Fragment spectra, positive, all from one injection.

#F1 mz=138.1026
1) 138.1025 <100> = C7H12N3+ (precursor)
2) 121.0761 <6> = C7H9N2+ (NH3 lost)
3) 121.0399 <4>
4) 113.9640 <4>
5) 111.0917 <3> = C6H11N2+ (HCN lost)
6) 111.0554 <7>
7) 110.0714 <3> = C5H8N3+ (C2H4 lost)
8) 97.0761 <9> = C5H9N2+ (C2H3N lost)
9) 72.9374 <3>
10) 56.0500 <6> = C3H6N+ (C4H6N2 lost)
-> The ion is C7H12N3+. Confidence 1.00. Observed at 5.8 min.

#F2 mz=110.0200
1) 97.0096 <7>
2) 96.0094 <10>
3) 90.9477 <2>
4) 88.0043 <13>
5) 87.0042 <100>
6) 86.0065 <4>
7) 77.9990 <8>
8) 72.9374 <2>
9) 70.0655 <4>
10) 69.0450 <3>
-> No annotation. Observed at 5.8 min.

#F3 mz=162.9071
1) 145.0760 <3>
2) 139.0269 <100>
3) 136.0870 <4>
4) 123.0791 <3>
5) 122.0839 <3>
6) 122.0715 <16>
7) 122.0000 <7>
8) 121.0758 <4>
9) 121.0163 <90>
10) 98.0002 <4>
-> No annotation. Observed at 5.8 min.

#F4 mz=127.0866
1) 127.0867 <100> = C6H11N2O+ (precursor)
2) 110.0601 <12> = C6H8NO+ (NH3 lost)
3) 99.0918 <20> = C5H11N2+ (CO lost)
4) 86.0602 <17> = C4H8NO+ (C2H3N lost)
5) 85.0762 <49> = C4H9N2+ (C2H2O lost)
6) 85.0398 <76> = C3H5N2O+ (C3H6 lost)
7) 84.0445 <11> = C4H6NO+ (C2H5N lost)
8) 69.0338 <25> = C4H5O+ (C2H6N2 lost)
9) 68.0499 <19> = C4H6N+ (C2H5NO lost)
10) 59.0609 <81> = C2H7N2+ (C4H4O lost)
-> The ion is C6H11N2O+. Confidence 1.00. Observed at 5.8 min.

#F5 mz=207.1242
1) 207.1251 <35> = C10H15N4O+ (precursor)
2) 190.0982 <12> = C10H12N3O+ (NH3 lost)
3) 166.0977 <37> = C8H12N3O+ (C2H3N lost)
4) 165.1138 <100> = C8H13N4+ (C2H2O lost)
5) 149.0712 <19> = C8H9N2O+ (C2H6N2 lost)
6) 148.0870 <31> = C8H10N3+ (C2H5NO lost)
7) 125.0707 <5> = C6H9N2O+ (C4H6N2 lost)
8) 124.0870 <27> = C6H10N3+ (C4H5NO lost)
9) 115.9642 <11>
10) 83.0606 <19> = C4H7N2+ (C6H8N2O lost)
-> The ion is C10H15N4O+. Confidence 0.95. Observed at 5.8 min.

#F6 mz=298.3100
1) 298.3103 <100> = C19H40NO+ (precursor)
2) 257.2670 <23>
3) 256.2636 <73> = C16H34NO+ (C3H6 lost)
4) 184.8892 <4>
5) 102.0912 <4> = C5H12NO+ (C14H28 lost)
6) 87.0441 <5>
7) 84.0811 <6> = C5H10N+
8) 83.0857 <4> = C6H11+
9) 70.0655 <5> = C4H8N+
10) 55.0547 <4> = C4H7+
-> C19H40NO+; most likely C19H39NO as [M+H]+. No structure assigned. Confidence 0.94. Observed at 5.9 min.

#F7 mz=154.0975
1) 154.0975 <97> = C7H12N3O+ (precursor)
2) 136.0874 <13> = C7H10N3+ (H2O lost)
3) 126.0663 <100> = C5H8N3O+ (C2H4 lost)
4) 113.9635 <14>
5) 113.1071 <14>
6) 113.0710 <11> = C5H9N2O+ (C2H3N lost)
7) 112.0871 <22> = C5H10N3+ (C2H2O lost)
8) 109.0762 <11> = C6H9N2+ (CH3NO lost)
9) 70.0654 <12> = C4H8N+ (C3H4N2O lost)
10) 59.0608 <12> = C2H7N2+ (C5H5NO lost)
-> C7H12N3O+; most likely C7H11N3O as [M+H]+. No structure assigned. Confidence 0.86. Observed at 5.9 min.
Ranked candidates for C7H11N3O [M+H]+: N-Acetylhistamine, CC(=O)NCCc1c[nH]cn1, p=23%; none of these, p=77%

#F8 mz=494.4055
1) 239.1494 <50> = C10H23O6+
2) 177.1124 <5>
3) 176.8597 <5>
4) 133.0860 <51>
5) 97.1016 <4> = C7H13+
6) 89.0599 <100>
7) 85.1014 <19> = C6H13+
8) 73.0287 <59> = C3H5O2+
9) 71.0860 <28> = C5H11+
10) 57.0704 <31> = C4H9+
-> C26H56NO7+; most likely C26H52O7 as [M+NH4]+. No structure assigned. Confidence 0.91. Observed at 5.9 min.
Ranked candidates for C26H52O7 [M+NH4]+: CCCCCCCCCCCCCCCOCCOCCOCCOCCOCCOC=O (in silico), p=9%; CCCCCCCCCCCCCCCC(=O)OCCOCCOCCOCCOCCO, p=5%; none of these, p=86%

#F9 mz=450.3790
1) 447.3479 <6>
2) 405.3593 <11> = C23H49O5+ (CH3NO lost)
3) 195.1228 <96> = C8H19O5+
4) 133.0861 <59>
5) 89.0599 <98>
6) 85.1014 <26> = C6H13+
7) 73.0288 <100> = C3H5O2+
8) 71.0858 <42> = C5H11+
9) 59.0496 <6> = C3H7O+
10) 57.0704 <28> = C4H9+
-> C24H52NO6+; most likely C24H48O6 as [M+NH4]+. No structure assigned. Confidence 0.98. Observed at 5.9 min.
Ranked candidates for C24H48O6 [M+NH4]+: CCCCCCCCCCCCCCCOCCOCCOCCOCCOC=O (in silico), p=20%; none of these, p=80%

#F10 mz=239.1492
1) 195.1234 <13> = C8H19O5+ (C2H4O lost)
2) 133.0860 <40> = C6H13O3+ from *CCOCCOCCO
3) 92.0206 <6>
4) 89.0599 <100> = C4H9O2+ from *CCOCCO
5) 85.0138 <7>
6) 80.9482 <7>
7) 73.0291 <10> = C3H5O2+ (C7H18O4 lost)
8) 58.9950 <5>
-> C10H22O6, seen as [M+H]+; assigned to pentaethylene glycol, OCCOCCOCCOCCOCCO. Confidence 0.90. Observed at 5.9 min.
Ranked candidates for C10H22O6 [M+H]+: pentaethylene glycol, OCCOCCOCCOCCOCCO, p=90%; none of these, p=10%

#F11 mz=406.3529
1) 302.0523 <3>
2) 263.2079 <3>
3) 179.0916 <17> = C7H15O5+
4) 151.0965 <23> = C6H15O4+
5) 133.0864 <6>
6) 89.0598 <27>
7) 85.1013 <6> = C6H13+
8) 73.0287 <100> = C3H5O2+
9) 71.0859 <11> = C5H11+
10) 57.0703 <12> = C4H9+
-> The ion is C22H48NO5+. Confidence 0.99. Observed at 6.0 min.

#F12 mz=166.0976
1) 166.0976 <49> = C8H12N3O+ (precursor)
2) 149.0712 <11> = C8H9N2O+ (NH3 lost)
3) 148.0870 <6> = C8H10N3+ (H2O lost)
4) 125.0906 <3>
5) 125.0822 <6>
6) 125.0711 <10> = C6H9N2O+ (C2H3N lost)
7) 124.0871 <100> = C6H10N3+ (C2H2O lost)
8) 123.0920 <2>
9) 84.0446 <10> = C4H6NO+ (C4H6N2 lost)
10) 83.0606 <5> = C4H7N2+ (C4H5NO lost)
-> The ion is C8H12N3O+. Confidence 1.00. Observed at 6.0 min.

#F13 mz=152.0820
1) 152.0816 <100> = C7H10N3O+ (precursor)
2) 135.0558 <24> = C7H7N2O+ (NH3 lost)
3) 124.0871 <37> = C6H10N3+ (CO lost)
4) 111.0673 <13>
5) 111.0556 <17> = C5H7N2O+ (C2H3N lost)
6) 110.0714 <90> = C5H8N3+ (C2H2O lost)
7) 109.0761 <12> = C6H9N2+ (HNCO lost)
8) 97.0096 <20>
9) 88.0044 <25>
10) 83.0605 <11> = C4H7N2+ (C3H3NO lost)
-> The ion is C7H10N3O+. Confidence 1.00. Observed at 6.0 min.

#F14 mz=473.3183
1) 473.3170 <7> = C29H46O3P+ (precursor)
2) 417.2555 <36> = C25H38O3P+ (C4H8 lost)
3) 362.1979 <8>
4) 361.1932 <100> = C21H30O3P+ (C8H16 lost)
5) 306.1327 <2>
6) 305.1297 <46> = C17H22O3P+ (C12H24 lost)
7) 249.0676 <26> = C13H14O3P+
8) 57.0705 <9> = C4H9+
-> C29H46O3P+; most likely C29H45O3P as [M+H]+. No structure assigned. Confidence 0.94. Observed at 6.1 min.
Ranked candidates for C29H45O3P [M+H]+: CC(C)(C)c1ccc(OP(C)(=O)Oc2ccc(C(C)(C)C)cc2C(C)(C)C)c(C(C)(C)C)c1, p=25%; bis(2,4-ditert-butylphenyl) methyl phosphite, COP(Oc1ccc(C(C)(C)C)cc1C(C)(C)C)Oc1ccc(C(C)(C)C)cc1C(C)(C)C, p=14%; Cc1cc(C(C)(C)C)c(OP(O)Oc2ccc(C(C)(C)C)cc2C(C)(C)C)c(C(C)(C)C)c1, p=11%; none of these, p=50%

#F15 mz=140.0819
1) 140.0819 <100> = C6H10N3O+ (precursor)
2) 116.9721 <17>
3) 112.0507 <4> = C4H6N3O+ (C2H4 lost)
4) 111.0919 <2>
5) 99.0918 <5>
6) 99.0554 <22> = C4H7N2O+ (C2H3N lost)
7) 98.0965 <3>
8) 98.0714 <3> = C4H8N3+ (C2H2O lost)
9) 98.0601 <5> = C5H8NO+ (CH2N2 lost)
10) 56.0500 <18> = C3H6N+ (C3H4N2O lost)
-> The ion is C6H10N3O+. Confidence 0.99. Observed at 6.1 min.

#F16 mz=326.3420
1) 326.3418 <54> = C21H44NO+ (precursor)
2) 285.2976 <53>
3) 284.2948 <100> = C18H38NO+ (C3H6 lost)
4) 261.8949 <18>
5) 233.9000 <5>
6) 87.0444 <5>
7) 83.0858 <6> = C6H11+
8) 74.0604 <7> = C3H8NO+
9) 69.0703 <11> = C5H9+
10) 55.0548 <4> = C4H7+
-> The ion is C21H44NO+. Confidence 0.98. Observed at 6.2 min.

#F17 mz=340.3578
1) 340.3579 <100> = C22H46NO+ (precursor)
2) 273.1984 <1>
3) 150.1703 <1>
4) 143.8969 <1>
5) 139.9233 <1>
6) 88.0759 <16> = C4H10NO+
7) 71.0859 <1> = C5H11+
8) 71.0495 <1> = C4H7O+
9) 60.0211 <1>
10) 57.0704 <3> = C4H9+
-> C22H46NO+; most likely C22H45NO as [M+H]+. No structure assigned. Confidence 0.98. Observed at 6.2 min.
Ranked candidates for C22H45NO [M+H]+: N-octadecylbutanamide, CCCCCCCCCCCCCCCCCCNC(=O)CCC, p=47%; 2-methyl-N-octadecylpropanamide, CCCCCCCCCCCCCCCCCCNC(=O)C(C)C, p=4%; none of these, p=49%

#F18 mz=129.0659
1) 129.0660 <3> = C5H9N2O2+ (precursor)
2) 88.0760 <11>
3) 87.0918 <2>
4) 87.0555 <100> = C3H7N2O+ (C2H2O lost)
5) 87.0191 <5> = C2H3N2O2+ (C3H6 lost)
6) 85.0398 <23> = C3H5N2O+ (C2H4O lost)
7) 84.0810 <3>
8) 70.0292 <8> = C3H4NO+ (C2H5NO lost)
9) 60.0450 <9> = C2H6NO+ (C3H3NO lost)
10) 59.0610 <2>
-> The ion is C5H9N2O2+. Confidence 1.00. Observed at 6.3 min.

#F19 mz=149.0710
1) 149.0713 <100> = C8H9N2O+ (precursor)
2) 122.9654 <6>
3) 120.0126 <3>
4) 80.0497 <4> = C5H6N+ (C3H3NO lost)
5) 73.9542 <3>
6) 68.0500 <22> = C4H6N+ (C4H3NO lost)
7) 54.0028 <3>
-> The ion is C8H9N2O+. Confidence 0.97. Observed at 6.4 min.

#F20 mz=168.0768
1) 168.0770 <73> = C7H10N3O2+ (precursor)
2) 151.0699 <4>
3) 150.0665 <100> = C7H8N3O+ (H2O lost)
4) 127.9679 <4>
5) 127.0613 <4>
6) 127.0506 <6> = C5H7N2O2+ (C2H3N lost)
7) 126.0664 <21> = C5H8N3O+ (C2H2O lost)
8) 125.0824 <12>
9) 104.9519 <3>
10) 59.0610 <3>
-> C7H10N3O2+; most likely C7H9N3O2 as [M+H]+. No structure assigned. Confidence 0.96. Observed at 6.4 min.
Ranked candidates for C7H9N3O2 [M+H]+: N-(6-methoxypyrimidin-4-yl)acetamide, COc1cc(NC(C)=O)ncn1, p=6%; CC(=O)c1c(N)nc(C)[nH]c1=O (in silico), p=4%; N-(2-methyl-6-oxo-1H-pyrimidin-4-yl)acetamide, CC(=O)Nc1cc(=O)[nH]c(C)n1 (in silico), p=3%; none of these, p=87%

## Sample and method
Instrument: Q Exactive
Sample: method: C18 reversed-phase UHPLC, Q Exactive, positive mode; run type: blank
Data set: EMP 500 Metabolomics
